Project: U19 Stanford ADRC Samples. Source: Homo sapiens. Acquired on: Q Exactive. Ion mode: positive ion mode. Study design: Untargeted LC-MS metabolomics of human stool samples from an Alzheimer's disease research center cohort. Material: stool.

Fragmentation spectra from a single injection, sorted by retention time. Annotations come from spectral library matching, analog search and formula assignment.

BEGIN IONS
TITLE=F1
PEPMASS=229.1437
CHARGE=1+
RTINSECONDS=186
81.0701 26 C6H9+
105.0701 16 C8H9+
107.0857 13 C8H11+
119.0858 14 C9H11+
121.1014 15 C9H13+
123.1170 22 C9H15+
147.1171 90 C11H15+ (loss of CH6O4)
148.1203 14
157.1012 14 C12H13+ (loss of H8O4)
165.1275 40 C11H17O+ (loss of CH2O2 + H2O)
175.1120 23 C12H15O+ (loss of 3 H2O)
193.1228 14 C12H17O2+ (loss of 2 H2O)
211.1332 13
229.1436 100 precursor
END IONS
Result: Level 3: C12H20O4 | [M+H]+ | FA 12:2;O2 or isomer. Only the carbons, unsaturation and extra oxygens of the chain are known. (fatty acid)

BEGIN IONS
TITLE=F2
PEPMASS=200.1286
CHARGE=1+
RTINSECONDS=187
55.0548 14 C4H7+
71.0494 13 C4H7O+
81.0702 9 C6H9+
83.0857 23 C6H11+
86.0966 91 C5H12N+
95.0857 14 C7H11+
109.1014 9 C8H13+ (loss of C2H5NO3)
123.0806 10 C8H11O+ (loss of C2H7NO2)
126.0916 100 C7H12NO+ (loss of C3H6O2)
128.9512 10
131.9746 15
132.1022 21 C6H14NO2+ (loss of C4H4O)
156.1387 10 C9H18NO+ (loss of CO2)
200.1286 56 precursor
END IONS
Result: The ion is C10H18NO3+. (p = 0.97)

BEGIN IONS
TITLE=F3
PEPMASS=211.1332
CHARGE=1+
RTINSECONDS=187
81.0701 64 C6H9+
83.0857 50 C6H11+
93.0700 37 C7H9+
99.0441 37 C5H7O2+
105.0700 42 C8H9+
107.0857 42 C8H11+
119.0857 48 C9H11+ (loss of C3H8O3)
126.0916 81
147.1171 100 C11H15+ (loss of CH2O2 + H2O)
149.0598 54 C9H9O2+ (loss of C3H10O)
153.0914 35 C9H13O2+ (loss of C3H6O)
157.1013 31 C12H13+ (loss of 3 H2O)
166.1229 42
194.1182 38
END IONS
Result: The ion is C12H19O3+. (p = 1.00)

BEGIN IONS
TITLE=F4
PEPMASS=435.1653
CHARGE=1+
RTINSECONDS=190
107.0493 14 C7H7O+
145.0650 5 C10H9O+
167.0704 56 C9H11O3+
168.0739 5
181.0498 100 C9H9O4+
182.0532 10
187.0757 10 C12H11O2+
201.0550 6 C12H9O3+
205.0862 5 C12H13O3+
221.0810 7 C12H13O4+
233.0810 48 C13H13O4+
234.0845 6
263.0917 8 C14H15O5+
417.1549 9 C22H25O8+ (loss of H2O)
END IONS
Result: Likely formula C22H26O9 ([M+H]+, ion C22H27O9+). Class: Furanoid lignans. (p = 0.98).
Ranked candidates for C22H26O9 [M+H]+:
  Ciwujiatone, COc1cc(C(=O)C2COC(c3cc(OC)c(O)c(OC)c3)C2CO)cc(OC)c1O 45%
  COc1cc(C2OCC3C2COC3(O)c2cc(OC)c(O)c(OC)c2)cc(OC)c1O (in silico) 3%
  none of these 52%

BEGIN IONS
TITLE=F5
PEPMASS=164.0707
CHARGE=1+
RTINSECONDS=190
55.0547 20 C4H7+
57.0704 37
89.0599 29
93.0700 11 C7H9+ (loss of C2HNO2)
95.0854 10
105.0336 16 C7H5O+ (loss of C2H5NO)
105.0701 11 C8H9+ (loss of CHNO2)
107.0857 15
119.0858 15
120.0810 21 C8H10N+ (loss of CO2)
123.0806 17
136.0761 100 C8H10NO+ (loss of CO)
147.0806 11
164.0707 40 precursor
END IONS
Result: The ion is C9H10NO2+. (p = 0.99)

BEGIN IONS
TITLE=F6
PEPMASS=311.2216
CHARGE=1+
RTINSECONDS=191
71.0494 63 C4H7O+
93.0700 62 C7H9+
99.0442 99 C5H7O2+
105.0701 62 C8H9+
107.0857 100 C8H11+
109.0651 73 C7H9O+
119.0859 60 C9H11+
125.0963 68 C8H13O+
127.0757 55 C7H11O2+
171.1171 73 C13H15+
175.1485 57 C13H19+
209.1176 60 C12H17O3+
295.0969 65
311.2191 93 precursor
END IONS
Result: The ion is C18H31O4+. (p = 0.96)

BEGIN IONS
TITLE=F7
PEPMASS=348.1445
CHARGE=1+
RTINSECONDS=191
99.0441 3
123.0806 2
221.0963 5 C16H13O+
224.0919 2
225.0912 3
249.0910 10 C17H13O2+ (loss of CH9NO4)
267.1016 28 C17H15O3+ (loss of CH7NO3)
268.1049 5
277.0862 4
285.1121 3
295.0966 100 C18H15O4+ (loss of 2 H2O + NH3)
296.0999 23
313.1071 11 C18H17O5+ (loss of H2O + NH3)
314.1100 2
END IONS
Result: Likely formula C18H18O6 ([M+NH4]+, ion C18H22NO6+). (p = 0.98).
Ranked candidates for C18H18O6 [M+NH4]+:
  O=C(O)CCc1ccc(O)c(-c2cc(CCC(=O)O)ccc2O)c1 21%
  2,2-bis(3-hydroxyphenyl)hexanedioic acid, O=C(O)CCCC(C(=O)O)(c1cccc(O)c1)c1cccc(O)c1 5%
  none of these 74%

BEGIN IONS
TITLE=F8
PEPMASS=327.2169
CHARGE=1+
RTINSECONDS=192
59.0496 100 C3H7O+
71.0494 12 C4H7O+
81.0701 13 C6H9+
83.0493 9 C5H7O+
85.0649 12 C5H9O+
93.0700 15 C7H9+
99.0441 19 C5H7O2+
107.0856 24 C8H11+
109.0650 15 C7H9O+
119.0858 11 C9H11+
123.0807 12 C8H11O+
125.0963 23 C8H13O+
133.1015 10 C10H13+
149.0963 10 C10H13O+
END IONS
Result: The ion is C18H31O5+. (p = 0.96)

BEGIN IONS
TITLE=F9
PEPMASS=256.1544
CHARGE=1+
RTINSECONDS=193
74.0968 28
83.0493 35 C5H7O+
86.0602 24
95.0855 35 C7H11+
97.0649 20 C6H9O+
109.1014 20 C8H13+
123.0807 23 C8H11O+
141.0914 45 C8H13O2+
149.0600 100
179.1071 23 C11H15O2+ (loss of C2H7NO2)
183.1019 28 C10H15O3+ (loss of C3H7NO)
203.1076 24 C13H15O2+ (loss of 2 H2O + NH3)
221.1174 100 C13H17O3+ (loss of H2O + NH3)
239.1279 29 C13H19O4+ (loss of NH3)
END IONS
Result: The ion is C13H22NO4+. (p = 0.91)

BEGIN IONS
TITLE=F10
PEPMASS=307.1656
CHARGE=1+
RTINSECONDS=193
86.0965 33 C5H12N+
97.0650 33 C6H9O+
122.0602 40 C7H8NO+
126.1280 60 C8H16N+
137.0462 45
138.0917 51 C8H12NO+
140.1071 25 C8H14NO+
150.0551 70 C8H8NO2+
164.0707 36 C9H10NO2+
180.1022 32 C10H14NO2+
181.1056 35
272.1284 41 C16H18NO3+ (loss of H2O + NH3)
289.1548 100 C16H21N2O3+ (loss of H2O)
290.1391 29 C16H20NO4+ (loss of NH3)
END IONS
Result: Likely formula C16H22N2O4 ([M+H]+, ion C16H23N2O4+). (p = 0.72)

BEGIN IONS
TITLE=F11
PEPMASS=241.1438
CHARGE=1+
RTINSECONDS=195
83.0493 50 C5H7O+
95.0856 100 C7H11+
99.0441 51 C5H7O2+
101.0598 65 C5H9O2+
121.1014 93 C9H13+
123.0806 39 C8H11O+
123.1170 68 C9H15+
125.0964 44 C8H13O+
129.0549 53 C6H9O3+
139.1122 40 C9H15O+
163.1118 36 C11H15O+ (loss of C2H6O3)
181.1226 68 C11H17O2+ (loss of C2H4O2)
196.1338 52
223.1329 42 C13H19O3+ (loss of H2O)
END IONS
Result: The ion is C13H21O4+. (p = 0.99)

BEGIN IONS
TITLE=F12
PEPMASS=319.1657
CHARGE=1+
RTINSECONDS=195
95.0855 10 C7H11+
125.0599 9 C7H9O2+
148.0759 91 C9H10NO+
149.0793 9
166.0865 100 C9H12NO2+
167.0897 9
194.0817 48 C10H12NO3+
194.1181 14 C11H16NO2+
223.1333 14 C13H19O3+ (loss of C4H4N2O)
258.1127 23 C15H16NO3+ (loss of C2H7NO)
265.1797 11
273.1598 30 C16H21N2O2+ (loss of CH2O2)
301.1548 19 C17H21N2O3+ (loss of H2O)
304.1180 15
END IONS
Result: Likely formula C17H22N2O4 ([M+H]+, ion C17H23N2O4+). (p = 0.85)

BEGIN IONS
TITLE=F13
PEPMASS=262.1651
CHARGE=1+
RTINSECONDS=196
67.0546 6 C5H7+
109.1014 10 C8H13+
111.0442 25 C6H7O2+
145.1015 6 C11H13+
153.1276 10 C10H17O+
163.1118 33 C11H15O+ (loss of CH9NO4)
173.0964 7 C12H13O+ (loss of H11NO4)
181.1226 41 C11H17O2+ (loss of CH7NO3)
191.1070 66 C12H15O2+ (loss of H9NO3)
192.1103 9
209.1175 35 C12H17O3+ (loss of 2 H2O + NH3)
216.1021 6
227.1279 100 C12H19O4+ (loss of H2O + NH3)
228.1313 13
END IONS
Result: Likely formula C12H20O5 ([M+NH4]+, ion C12H24NO5+). (p = 0.99).
Ranked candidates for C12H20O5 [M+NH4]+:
  4-Oxododecanedioic acid, O=C(O)CCCCCCCC(=O)CCC(=O)O 30%
  6-Oxododecanedioic acid, O=C(O)CCCCCC(=O)CCCCC(=O)O 4%
  none of these 66%

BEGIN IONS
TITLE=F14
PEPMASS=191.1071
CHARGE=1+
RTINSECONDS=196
93.0700 24 C7H9+ (loss of C5H6O2)
105.0700 29 C8H9+ (loss of C4H6O2)
105.9632 38
107.0858 25 C8H11+ (loss of C4H4O2)
119.0858 30 C9H11+ (loss of C3H4O2)
121.1015 27 C9H13+ (loss of C3H2O2)
128.0195 47
131.0858 44 C10H11+ (loss of C2H4O2)
133.1015 66 C10H13+ (loss of C2H2O2)
145.1015 51 C11H13+ (loss of CH2O2)
163.1119 80 C11H15O+ (loss of CO)
173.0963 34 C12H13O+ (loss of H2O)
173.1329 24
191.1070 100 precursor
END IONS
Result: The ion is C12H15O2+. (p = 1.00)

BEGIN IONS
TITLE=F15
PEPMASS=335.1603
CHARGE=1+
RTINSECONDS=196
99.0441 6 C5H7O2+
126.0916 5 C7H12NO+
143.0705 10 C7H11O3+
205.0812 5
210.1128 21 C11H16NO3+
229.1336 9 C14H17N2O+
243.1130 14 C14H15N2O2+ (loss of C3H8O3)
257.1286 100 C15H17N2O2+ (loss of C2H6O3)
258.1319 14
259.1439 4 C15H19N2O2+ (loss of C2H4O3)
285.1234 91 C16H17N2O3+ (loss of CH6O2)
286.1270 17
303.1341 69 C16H19N2O4+ (loss of CH4O)
304.1379 11
END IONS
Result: Likely formula C17H22N2O5 ([M+H]+, ion C17H23N2O5+). (p = 0.97)

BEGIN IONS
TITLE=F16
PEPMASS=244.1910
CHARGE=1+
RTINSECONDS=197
107.0856 16 C8H11+
111.0443 21 C6H7O2+
125.0964 32 C8H13O+
133.1015 17 C10H13+
143.1069 100 C8H15O2+
151.1119 17 C10H15O+ (loss of C3H11NO2)
163.1118 25 C11H15O+ (loss of C2H11NO2)
169.0861 17
181.1226 28 C11H17O2+ (loss of C2H9NO)
191.1070 38
191.1434 28 C13H19O+ (loss of 2 H2O + NH3)
209.1177 14
209.1538 18 C13H21O2+ (loss of H2O + NH3)
227.1279 28
END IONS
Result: Likely formula C13H22O3 ([M+NH4]+, ion C13H26NO3+). (p = 0.95)

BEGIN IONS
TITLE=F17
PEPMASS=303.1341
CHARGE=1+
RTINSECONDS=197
81.0700 9 C6H9+
90.9768 13
95.0856 9 C7H11+
123.0807 9 C8H11O+
124.0759 13 C7H10NO+
132.0295 21 C4H6NO4+
180.1022 100 C10H14NO2+
183.1020 16 C10H15O3+
207.1018 8 C12H15O3+ (loss of C4H4N2O)
243.1127 11 C14H15N2O2+ (loss of C2H4O2)
257.1285 40 C15H17N2O2+ (loss of CH2O2)
269.1750 18
285.1230 27 C16H17N2O3+ (loss of H2O)
303.1345 8 precursor
END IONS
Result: The ion is C16H19N2O4+. (p = 1.00)

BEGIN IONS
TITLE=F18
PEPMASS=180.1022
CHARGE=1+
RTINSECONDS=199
99.0442 12 C5H7O2+ (loss of C5H7N)
111.9685 9
112.9670 3
120.0811 9 C8H10N+ (loss of C2H4O2)
121.0889 5 C8H11N+•
123.0807 4 C8H11O+ (loss of C2H3NO)
134.0968 46 C9H12N+ (loss of CH2O2)
135.0999 4
138.0917 8 C8H12NO+ (loss of C2H2O)
140.9621 3
147.0684 3
162.0915 43 C10H12NO+ (loss of H2O)
163.0948 4
180.1022 100 precursor
END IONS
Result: The ion is C10H14NO2+. (p = 1.00)

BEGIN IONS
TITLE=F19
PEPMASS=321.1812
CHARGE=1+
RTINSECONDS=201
55.0548 12 C4H7+
83.0857 21 C6H11+
108.0809 54 C7H10N+
126.0917 49 C7H12NO+
136.0761 15 C8H10NO+
150.0916 72 C9H12NO+
151.0948 9
168.1021 100 C9H14NO2+
169.1055 10
178.0866 56 C10H12NO2+
196.0974 31 C10H14NO3+
275.1756 35 C16H23N2O2+ (loss of CH2O2)
303.1705 30 C17H23N2O3+ (loss of H2O)
321.1831 9 precursor
END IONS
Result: The ion is C17H25N2O4+. (p = 1.00)

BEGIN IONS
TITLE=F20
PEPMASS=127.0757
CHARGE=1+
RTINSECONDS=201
55.0548 7 C4H7+ (loss of C3H4O2)
81.0336 6 C5H5O+ (loss of C2H6O)
81.0700 16 C6H9+ (loss of CH2O2)
82.0653 27
83.0493 100 C5H7O+ (loss of C2H4O)
84.0526 6
84.9598 34
100.0244 15
100.0757 9
105.0035 7
108.0445 16
109.1014 7
110.0603 7
127.0729 9
END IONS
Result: The ion is C7H11O2+. May be an in-source fragment. (p = 0.94)

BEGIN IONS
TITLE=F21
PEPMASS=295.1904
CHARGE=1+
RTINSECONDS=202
101.0597 38 C5H9O2+
111.0806 38 C7H11O+
123.0807 42 C8H11O+
125.0965 42 C8H13O+
133.1015 41 C10H13+
149.0962 53 C10H13O+
151.1120 58 C10H15O+
153.0911 67 C9H13O2+
165.0911 49 C10H13O2+
167.1068 73 C10H15O2+
183.1020 87 C10H15O3+
195.1021 100 C11H15O3+
209.1176 50 C12H17O3+ (loss of C5H10O)
295.1896 65 precursor
END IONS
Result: The ion is C17H27O4+. (p = 0.99)

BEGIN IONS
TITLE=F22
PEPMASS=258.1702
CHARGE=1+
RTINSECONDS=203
81.0701 13 C6H9+
86.0602 63 C4H8NO+
93.0700 12 C7H9+
95.0856 52 C7H11+
99.0443 12 C5H7O2+
104.0706 46 C4H10NO2+
109.1013 27 C8H13+
119.0856 16 C9H11+
127.0756 16 C7H11O2+
137.0966 32 C9H13O+
155.1069 100 C9H15O2+
225.1489 18
240.1598 14 C13H22NO3+ (loss of H2O)
258.1705 18 precursor
END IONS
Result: The ion is C13H24NO4+. (p = 1.00)

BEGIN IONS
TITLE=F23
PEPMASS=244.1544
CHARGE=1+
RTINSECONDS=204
67.0546 6 C5H7+
85.0286 6 C4H5O2+
90.0550 16 C3H8NO2+
93.0700 9 C7H9+
95.0856 35 C7H11+
109.1014 19 C8H13+
113.0599 4 C6H9O2+
119.0858 17 C9H11+
137.0965 23 C9H13O+
155.1069 100 C9H15O2+ (loss of C3H7NO2)
156.1102 10
167.0856 4
168.0891 9
169.0861 5 C9H13O3+ (loss of C3H9NO)
END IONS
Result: The ion is C12H22NO4+. (p = 1.00)

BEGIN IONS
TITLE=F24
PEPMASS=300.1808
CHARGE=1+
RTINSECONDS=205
85.0650 9 C5H9O+
93.0700 11 C7H9+
99.0442 35 C5H7O2+
101.0599 8 C5H9O2+
109.0650 8 C7H9O+
123.0807 8 C8H11O+
137.0966 10 C9H13O+
181.0862 9 C10H13O3+
183.1020 19 C10H15O3+
205.1228 8 C13H17O2+ (loss of C2H9NO3)
247.1331 23 C15H19O3+ (loss of 2 H2O + NH3)
265.1436 100 C15H21O4+ (loss of H2O + NH3)
266.1471 16
283.1542 12 C15H23O5+ (loss of NH3)
END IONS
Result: Likely formula C15H22O5 ([M+NH4]+, ion C15H26NO5+). (p = 0.96)

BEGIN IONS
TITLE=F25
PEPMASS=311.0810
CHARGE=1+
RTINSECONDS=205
92.0495 18 C6H6N+
108.0445 34 C6H6NO+
109.0479 2
127.0504 2 C5H7N2O2+
154.0613 2 C6H8N3O2+
155.0692 4
156.0116 60 C6H6NO2S+
156.0769 69 C6H10N3O2+
157.0149 4
157.0801 5
218.0232 12 C6H8N3O4S+ (loss of C6H7N)
230.0799 3
245.1035 16 C12H13N4O2+ (loss of H2O2S)
311.0810 100 precursor
END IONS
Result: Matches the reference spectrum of Sulfadimethoxine. Formula C12H14N4O4S, ion [M+H]+, structure COc1cc(NS(=O)(=O)c2ccc(N)cc2)nc(OC)n1. Could also be Sulfadoxine (COc1ncnc(NS(=O)(=O)c2ccc(N)cc2)c1OC).

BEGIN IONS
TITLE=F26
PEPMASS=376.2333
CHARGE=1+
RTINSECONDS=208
59.0497 100 C3H7O+
71.0495 14 C4H7O+
81.0701 15 C6H9+
83.0858 24 C6H11+
93.0700 13 C7H9+
95.0492 26 C6H7O+
99.0442 18 C5H7O2+
107.0857 22 C8H11+
109.0649 22 C7H9O+
111.0806 23 C7H11O+
125.0964 13 C8H13O+
127.0755 13 C7H11O2+
153.0911 16 C9H13O2+
231.1230 14 C11H19O5+
END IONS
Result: Likely formula C18H30O7 ([M+NH4]+, ion C18H34NO7+). (p = 0.96)

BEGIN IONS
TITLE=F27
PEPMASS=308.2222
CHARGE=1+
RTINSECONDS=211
81.0702 1
86.0966 1 C5H12N+
99.0443 1
123.0806 1
123.1171 1
125.0964 1
126.1280 2 C8H16N+
127.1122 1
133.1015 1
179.1307 1
262.2167 1 C17H28NO+ (loss of CH2O2)
290.2116 24 C18H28NO2+ (loss of H2O)
291.2151 5
308.2222 100 precursor
END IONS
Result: Likely formula C18H29NO3 ([M+H]+, ion C18H30NO3+). (p = 0.97).
Ranked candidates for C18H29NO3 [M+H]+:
  1-hydroxy-12-(5-hydroxy-6-methylpyridin-2-yl)dodecan-6-one, Cc1nc(CCCCCCC(=O)CCCCCO)ccc1O 6%
  12-(4-hydroxyanilino)dodecanoic acid, O=C(O)CCCCCCCCCCCNc1ccc(O)cc1 4%
  O=C(O)CC1(CN2CC3(CCCCC3)CC2=O)CCCCC1 3%
  none of these 87%

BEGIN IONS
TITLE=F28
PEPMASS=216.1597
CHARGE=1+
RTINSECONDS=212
57.0704 20 C4H9+
69.0702 5 C5H9+
72.0812 4 C4H10N+
80.9481 6
81.0700 5 C6H9+
85.0649 10 C5H9O+
86.0965 100 C5H12N+
87.0999 5
123.0806 6 C8H11O+ (loss of C3H11NO2)
132.1022 55 C6H14NO2+ (loss of C5H8O)
170.1538 8 C10H20NO+ (loss of CH2O2)
181.1224 4 C11H17O2+ (loss of H2O + NH3)
183.1017 4
200.1287 4
END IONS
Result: Likely formula C11H21NO3 ([M+H]+, ion C11H22NO3+). (p = 0.95).
Ranked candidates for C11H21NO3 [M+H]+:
  4-methyl-2-(3-methylbutanoylamino)pentanoic acid, CC(C)CC(=O)NC(CC(C)C)C(=O)O (in silico) 5%
  4-methyl-2-(2-methylbutanoylamino)pentanoic acid, CCC(C)C(=O)NC(CC(C)C)C(=O)O 5%
  none of these 90%

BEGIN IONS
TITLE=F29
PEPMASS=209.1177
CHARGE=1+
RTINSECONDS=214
67.0546 22 C5H7+
79.0545 37 C6H7+
81.0701 42 C6H9+
93.0700 68 C7H9+
95.0856 74 C7H11+
105.0337 26 C7H5O+
107.0493 20 C7H7O+
107.0857 68 C8H11+
119.0858 26 C9H11+ (loss of C3H6O3)
121.1014 29 C9H13+ (loss of C3H4O3)
135.1171 100 C10H15+ (loss of C2H2O3)
145.1015 62 C11H13+ (loss of CH2O2 + H2O)
149.0600 58 C9H9O2+ (loss of C3H8O)
163.1118 83 C11H15O+ (loss of CH2O2)
END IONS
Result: The ion is C12H17O3+. (p = 1.00)

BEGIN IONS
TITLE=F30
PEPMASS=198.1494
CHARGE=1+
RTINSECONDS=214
71.0495 6 C4H7O+
81.0700 4 C6H9+
85.0286 7 C4H5O2+
86.0602 64 C4H8NO+
86.0966 6 C5H12N+
93.0700 4 C7H9+
95.0857 14 C7H11+
98.0602 11 C5H8NO+
100.0758 5 C5H10NO+ (loss of C6H10O)
107.0857 4 C8H11+ (loss of C3H9NO2)
121.1012 6 C9H13+ (loss of C2H7NO2)
128.9510 5
163.1483 4
198.1494 100 precursor
END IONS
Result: The ion is C11H20NO2+. (p = 0.99)

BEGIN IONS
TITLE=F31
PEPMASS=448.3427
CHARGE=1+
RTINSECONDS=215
81.0701 10 C6H9+
93.0700 8 C7H9+
95.0855 8 C7H11+
107.0857 12 C8H11+
109.0650 6 C7H9O+
109.1015 7 C8H13+
125.0965 11 C8H13O+
128.0709 18 C6H10NO2+
149.0600 8 C9H9O2+
180.1023 7 C10H14NO2+
255.2112 6 C19H27+
429.3187 23
430.3319 100 C27H44NO3+ (loss of H2O)
431.3351 26
END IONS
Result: The ion is C27H46NO4+. Class: Steroids and steroid derivatives. (p = 0.99)

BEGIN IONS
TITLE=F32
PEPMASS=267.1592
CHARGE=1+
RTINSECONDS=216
81.0701 18 C6H9+
93.0700 21 C7H9+
95.0857 18 C7H11+
99.0442 15 C5H7O2+
107.0857 27 C8H11+
123.0806 18 C8H11O+
125.0599 17 C7H9O2+
163.1119 18 C11H15O+
165.0912 37 C10H13O2+
183.1021 100 C10H15O3+ (loss of C5H8O)
191.1070 30 C12H15O2+ (loss of C3H8O2)
209.1176 18 C12H17O3+ (loss of C3H6O)
249.1489 22 C15H21O3+ (loss of H2O)
267.1582 45 precursor
END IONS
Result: The ion is C15H23O4+. (p = 1.00)

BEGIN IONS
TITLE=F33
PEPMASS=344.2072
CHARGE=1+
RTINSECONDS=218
81.0701 100 C6H9+
95.0856 12 C7H11+
99.0440 9 C5H7O2+
109.1013 10 C8H13+
123.0807 13 C8H11O+
125.0963 15 C8H13O+
137.1329 65 C10H17+
155.1069 10 C9H15O2+
163.0753 9 C10H11O2+
175.0062 9
183.1019 19 C10H15O3+
291.1960 10
326.1961 18 C17H28NO5+ (loss of H2O)
327.1809 13 C17H27O6+ (loss of NH3)
END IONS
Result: The ion is C17H30NO6+. (p = 0.96)
